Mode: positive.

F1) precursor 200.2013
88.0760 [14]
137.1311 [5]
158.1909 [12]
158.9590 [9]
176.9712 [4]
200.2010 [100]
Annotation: Likely formula C12H25NO ([M+H]+, ion C12H26NO+). Likely class: Carboxylic acids and derivatives. RT = 326 s.
Chance of each structure for C12H25NO [M+H]+: Dodecanamide, CCCCCCCCCCCC(N)=O, p=30%; N-decylacetamide, CCCCCCCCCCNC(C)=O, p=5%; none of these, p=65%

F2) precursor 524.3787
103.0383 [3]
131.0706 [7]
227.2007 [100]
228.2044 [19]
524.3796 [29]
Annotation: Likely formula C26H50O9 ([M+NH4]+, ion C26H54NO9+). RT = 419 s.
Chance of each structure for C26H50O9 [M+NH4]+: CCCCCCCCCCCC(=O)OCCOCCOCCOCCOCCOCC(=O)OCC (in silico), p=10%; CCCCCCCCCCCC(=O)OCCOCCOCCOCCOCCOCCOC(C)=O, p=4%; CCCCCCCCCCCC(=O)OCCOCCOCCOCCOCCOCCC(=O)OC, p=3%; none of these, p=83%

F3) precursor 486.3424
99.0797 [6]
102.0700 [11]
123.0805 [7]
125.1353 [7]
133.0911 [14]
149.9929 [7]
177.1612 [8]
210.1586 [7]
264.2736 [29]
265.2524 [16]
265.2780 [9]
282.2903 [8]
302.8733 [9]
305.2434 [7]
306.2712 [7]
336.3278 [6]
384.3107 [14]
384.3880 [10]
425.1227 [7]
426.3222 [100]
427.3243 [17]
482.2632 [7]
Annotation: Main product ions: 426.3222 C24H44NO5+, 384.3107 C22H42NO4+, 265.2524 C18H33O+, 123.0805 C8H11O+. Composition C26H48NO7+; not identified further. RT = 451 s.
Chance of each structure for C26H47NO7 [M+H]+: [(2S,3S,4R)-2-acetamido-3,4-diacetyloxyoctadecyl] acetate, CCCCCCCCCCCCCCC(OC(C)=O)C(OC(C)=O)C(COC(C)=O)NC(C)=O, p=38%; none of these, p=62%

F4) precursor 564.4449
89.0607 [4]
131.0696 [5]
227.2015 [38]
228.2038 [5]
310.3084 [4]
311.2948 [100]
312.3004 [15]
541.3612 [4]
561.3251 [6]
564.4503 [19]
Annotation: Fragments: 311.2948 C20H39O2+, 310.3084 C20H40NO+, 227.2015 C14H27O2+, 131.0696 C6H11O3+. Likely formula C30H58O8 ([M+NH4]+, ion C30H62NO8+). Likely class: Carboxylic acids and derivatives. RT = 516 s.
Chance of each structure for C30H58O8 [M+NH4]+: CCCCCCCCCCCCCCCCCC(=O)OCCOCCOCCOCCOCC(=O)OCC (in silico), p=14%; CCCCCCCCCCCCCCCCCC(=O)OCCOCCOCCOCCOCCC(=O)OC, p=7%; none of these, p=79%

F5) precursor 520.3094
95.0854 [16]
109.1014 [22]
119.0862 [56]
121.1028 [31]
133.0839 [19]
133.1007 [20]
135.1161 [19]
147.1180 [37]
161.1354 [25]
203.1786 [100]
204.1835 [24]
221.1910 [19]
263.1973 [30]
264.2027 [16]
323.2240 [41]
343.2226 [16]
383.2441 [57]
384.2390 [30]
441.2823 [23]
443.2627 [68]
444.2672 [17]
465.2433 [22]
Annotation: Composition C25H46NO10+; not identified further. RT = 348 s

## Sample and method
Organism: Homo sapiens
Instrument: maXis impact HD
Method: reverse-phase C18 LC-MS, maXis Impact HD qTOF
Extract: 90% ethanol-water
Material: stool (fecal swab)
Data set: American Gut Phase 1 - Metabolomics
